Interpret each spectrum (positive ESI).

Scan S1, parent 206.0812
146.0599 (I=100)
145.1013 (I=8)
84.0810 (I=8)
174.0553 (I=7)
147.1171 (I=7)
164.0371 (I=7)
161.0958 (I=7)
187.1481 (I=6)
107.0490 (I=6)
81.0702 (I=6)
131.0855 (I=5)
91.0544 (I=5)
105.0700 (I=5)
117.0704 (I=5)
C11H12NO3+; most likely C11H11NO3 as [M+H]+. No structure assigned. Eluted at 3.2 min.
Fragment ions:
- 81.0702 C6H9+
- 91.0544 C7H7+
- 105.0700 C8H9+
- 107.0490 C7H7O+ loss of C4H5NO2
- 117.0704 C9H9+ loss of C2H3NO3
- 131.0855 C10H11+ loss of CHNO3
- 146.0599 C9H8NO+ loss of C2H4O2
- 174.0553 C10H8NO2+ loss of CH4O

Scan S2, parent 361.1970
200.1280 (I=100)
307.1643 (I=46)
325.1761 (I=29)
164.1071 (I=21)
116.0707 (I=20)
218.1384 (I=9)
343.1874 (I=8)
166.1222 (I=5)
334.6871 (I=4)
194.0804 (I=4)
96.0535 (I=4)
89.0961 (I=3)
C16H29N2O7+; most likely C16H28N2O7 as [M+H]+. No structure assigned. Class: Carboxylic acids and derivatives. Eluted at 1.5 min.
Fragment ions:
- 116.0707 C5H10NO2+
- 164.1071 C10H14NO+
- 166.1222 C10H16NO+
- 194.0804 C10H12NO3+
- 200.1280 C10H18NO3+
- 218.1384 C10H20NO4+
- 307.1643 C16H23N2O4+ loss of 3 H2O
- 325.1761 C16H25N2O5+ loss of 2 H2O
- 343.1874 C16H27N2O6+ loss of H2O

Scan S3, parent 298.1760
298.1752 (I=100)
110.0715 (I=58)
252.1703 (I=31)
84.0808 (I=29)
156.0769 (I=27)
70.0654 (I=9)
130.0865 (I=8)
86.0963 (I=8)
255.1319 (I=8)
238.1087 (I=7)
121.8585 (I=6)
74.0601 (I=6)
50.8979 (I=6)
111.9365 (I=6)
C14H24N3O4+; most likely C14H23N3O4 as [M+H]+. No structure assigned. Class: Carboxylic acids and derivatives. Eluted at 0.8 min.
Fragment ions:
- 70.0654 C4H8N+
- 74.0601 C3H8NO+
- 84.0808 C5H10N+
- 86.0963 C5H12N+
- 110.0715 C5H8N3+
- 130.0865 C6H12NO2+
- 156.0769 C6H10N3O2+
- 252.1703 C13H22N3O2+ loss of CH2O2
- 298.1752 C14H24N3O4+ precursor
Candidates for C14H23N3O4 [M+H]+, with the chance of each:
- 0.04 CCCCCC(O)CC(=O)NC(Cc1cnc[nH]1)C(=O)O (in silico)
- 0.03 CCCCCCC(O)C(=O)NC(Cc1cnc[nH]1)C(=O)O (in silico)
- 0.03 O=C(CCCCCCCO)NC(Cc1cnc[nH]1)C(=O)O (in silico)
- 0.90 something else

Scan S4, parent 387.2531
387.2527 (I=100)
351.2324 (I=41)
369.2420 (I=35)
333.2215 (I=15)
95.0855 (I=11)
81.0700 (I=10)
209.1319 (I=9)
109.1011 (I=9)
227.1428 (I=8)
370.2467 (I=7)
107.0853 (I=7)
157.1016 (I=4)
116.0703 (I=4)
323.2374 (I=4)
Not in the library, but it fragments like a known compound (CC(CCC(=O)O)C1CCC2C3C(=O)CC4CC(=O)CCC4(C)C3CCC12C) offset by -2.0157 = -H2. (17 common, 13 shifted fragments) That gives C24H34O4 ([M+H]+). The link is tentative. Eluted at 4.5 min.
Fragment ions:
- 81.0700 C6H9+
- 95.0855 C7H11+
- 107.0853 C8H11+
- 109.1011 C8H13+
- 157.1016 C12H13+
- 209.1319 C16H17+
- 227.1428 C16H19O+
- 333.2215 C24H29O+ loss of 3 H2O
- 351.2324 C24H31O2+ loss of 2 H2O
- 387.2527 C24H35O4+ precursor

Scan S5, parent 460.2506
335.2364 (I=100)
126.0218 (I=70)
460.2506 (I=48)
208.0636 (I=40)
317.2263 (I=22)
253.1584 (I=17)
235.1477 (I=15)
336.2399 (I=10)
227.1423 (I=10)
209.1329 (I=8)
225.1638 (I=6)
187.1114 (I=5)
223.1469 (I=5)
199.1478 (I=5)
Level 3: related to the [M+H-2H2O]+ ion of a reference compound, CC(CCC(=O)NCCS(=O)(=O)O)C1CCC2C3C(O)CC4CC(=O)CCC4(C)C3CC(O)C12C, with -H2O (-18.0106 Da). 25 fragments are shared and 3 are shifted. Ion formula C26H38NO4S+. Treat the relationship as a lead only. Eluted at 3.5 min.
Fragment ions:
- 126.0218 C2H8NO3S+
- 199.1478 C15H19+
- 208.0636 C7H14NO4S+
- 209.1329 C16H17+
- 225.1638 C17H21+
- 227.1423 C16H19O+
- 235.1477 C18H19+
- 253.1584 C18H21O+
- 317.2263 C24H29+
- 335.2364 C24H31O+
- 460.2506 C26H38NO4S+ precursor

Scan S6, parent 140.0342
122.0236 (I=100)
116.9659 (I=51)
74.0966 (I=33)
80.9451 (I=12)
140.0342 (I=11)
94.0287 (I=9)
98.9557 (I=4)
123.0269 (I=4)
C6H6NO3+; most likely C6H5NO3 as [M+H]+. No structure assigned. Eluted at 1.1 min.
Fragment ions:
- 94.0287 C5H4NO+ loss of CH2O2
- 122.0236 C6H4NO2+ loss of H2O
- 140.0342 C6H6NO3+ precursor
Candidates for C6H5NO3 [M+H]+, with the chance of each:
- 0.06 2-hydroxy-2H-pyridine-5-carboxylic acid, O=C(O)C1=C=NC(O)C=C1
- 0.05 5-formyl-1H-pyrrole-2-carboxylic acid, O=Cc1ccc(C(=O)O)[nH]1
- 0.89 something else

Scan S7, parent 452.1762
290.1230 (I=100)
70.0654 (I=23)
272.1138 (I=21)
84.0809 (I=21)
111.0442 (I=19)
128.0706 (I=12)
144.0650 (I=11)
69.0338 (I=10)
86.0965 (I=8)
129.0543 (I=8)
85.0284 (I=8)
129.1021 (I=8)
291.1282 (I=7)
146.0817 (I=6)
Ion formula C18H30NO12+; adduct and structure open. Eluted at 2.5 min.
Fragment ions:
- 69.0338 C4H5O+
- 70.0654 C4H8N+
- 84.0809 C5H10N+
- 85.0284 C4H5O2+
- 86.0965 C5H12N+
- 111.0442 C6H7O2+
- 128.0706 C6H10NO2+
- 129.0543 C6H9O3+
- 144.0650 C6H10NO3+
- 146.0817 C6H12NO3+
- 272.1138 C12H18NO6+
- 290.1230 C12H20NO7+

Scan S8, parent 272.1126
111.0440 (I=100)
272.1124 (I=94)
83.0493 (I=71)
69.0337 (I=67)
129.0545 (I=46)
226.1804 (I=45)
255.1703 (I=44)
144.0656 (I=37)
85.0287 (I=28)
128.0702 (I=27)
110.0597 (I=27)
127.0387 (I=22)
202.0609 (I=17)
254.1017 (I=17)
Ion formula C12H18NO6+; adduct and structure open. Eluted at 2.5 min.
Fragment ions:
- 69.0337 C4H5O+
- 83.0493 C5H7O+
- 85.0287 C4H5O2+
- 110.0597 C6H8NO+
- 111.0440 C6H7O2+
- 127.0387 C6H7O3+
- 128.0702 C6H10NO2+
- 129.0545 C6H9O3+
- 144.0656 C6H10NO3+
- 254.1017 C12H16NO5+ loss of H2O
- 272.1124 C12H18NO6+ precursor

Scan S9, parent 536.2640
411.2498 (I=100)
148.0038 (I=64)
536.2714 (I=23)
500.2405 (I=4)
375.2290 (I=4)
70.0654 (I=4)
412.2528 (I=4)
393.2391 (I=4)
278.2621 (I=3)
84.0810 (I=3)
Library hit: C1(C(C)CCC(=O)NCCS(=O)(=O)O)CCC2C3C(O)CC4CC(=O)CCC4(C)C3CC(O)C12C; C26H43NO7S; [M+Na]+. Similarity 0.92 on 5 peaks. Eluted at 3.5 min.
Fragment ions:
- 411.2498 C24H36NaO4+
- 536.2714 C26H43NNaO7S+ precursor

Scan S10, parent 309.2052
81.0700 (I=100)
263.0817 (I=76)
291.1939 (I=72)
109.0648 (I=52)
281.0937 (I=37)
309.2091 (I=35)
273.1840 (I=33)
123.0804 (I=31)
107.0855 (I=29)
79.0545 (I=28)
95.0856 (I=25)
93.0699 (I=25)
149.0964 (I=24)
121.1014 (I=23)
Ion formula C18H29O4+; adduct and structure open. Eluted at 3.8 min.
Fragment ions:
- 79.0545 C6H7+
- 81.0700 C6H9+
- 93.0699 C7H9+
- 95.0856 C7H11+
- 107.0855 C8H11+
- 109.0648 C7H9O+
- 121.1014 C9H13+
- 123.0804 C8H11O+
- 149.0964 C10H13O+
- 273.1840 C18H25O2+ loss of 2 H2O
- 309.2091 C18H29O4+ precursor

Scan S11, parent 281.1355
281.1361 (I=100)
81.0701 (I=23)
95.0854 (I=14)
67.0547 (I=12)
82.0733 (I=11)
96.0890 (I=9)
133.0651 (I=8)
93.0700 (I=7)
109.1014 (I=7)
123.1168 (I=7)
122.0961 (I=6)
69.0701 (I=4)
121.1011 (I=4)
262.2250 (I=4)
Ion formula C13H22NaO5+; adduct and structure open. This ion alone may not settle the call. Eluted at 4.3 min.
Fragment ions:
- 67.0547 C5H7+
- 69.0701 C5H9+
- 81.0701 C6H9+
- 93.0700 C7H9+
- 95.0854 C7H11+
- 109.1014 C8H13+
- 121.1011 C9H13+
- 123.1168 C9H15+
- 133.0651 C9H9O+
- 281.1361 C13H22NaO5+ precursor

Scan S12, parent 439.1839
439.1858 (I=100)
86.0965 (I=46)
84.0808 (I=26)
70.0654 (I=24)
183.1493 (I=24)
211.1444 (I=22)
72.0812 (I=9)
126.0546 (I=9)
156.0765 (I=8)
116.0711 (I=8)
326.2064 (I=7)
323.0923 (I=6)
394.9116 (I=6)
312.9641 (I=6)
C22H28N2NaO6+; most likely C22H28N2O6 as [M+Na]+. No structure assigned. This ion alone may not settle the call. Eluted at 2.8 min.
Fragment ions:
- 70.0654 C4H8N+
- 72.0812 C4H10N+
- 84.0808 C5H10N+
- 86.0965 C5H12N+
- 116.0711 C5H10NO2+
- 126.0546 C6H8NO2+
- 183.1493 C10H19N2O+
- 211.1444 C11H19N2O2+
- 323.0923 C19H15O5+
- 439.1858 C22H28N2NaO6+ precursor

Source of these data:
Sample origin: Mus musculus
Acquired on: Q Exactive
Latitude and longitude as deposited: 42.06 N, 87.67 W
Strain: C57BL/6N
Time: necropsy
Method: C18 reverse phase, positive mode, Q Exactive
Material: stool
Sleep: ad libitum
Extract: methanol-water (1:1)
Treatment: BBS (control)
Title: ONR Primary - Stool
Tags: sleep, GNPS, ONR, Stool, Metabolomics
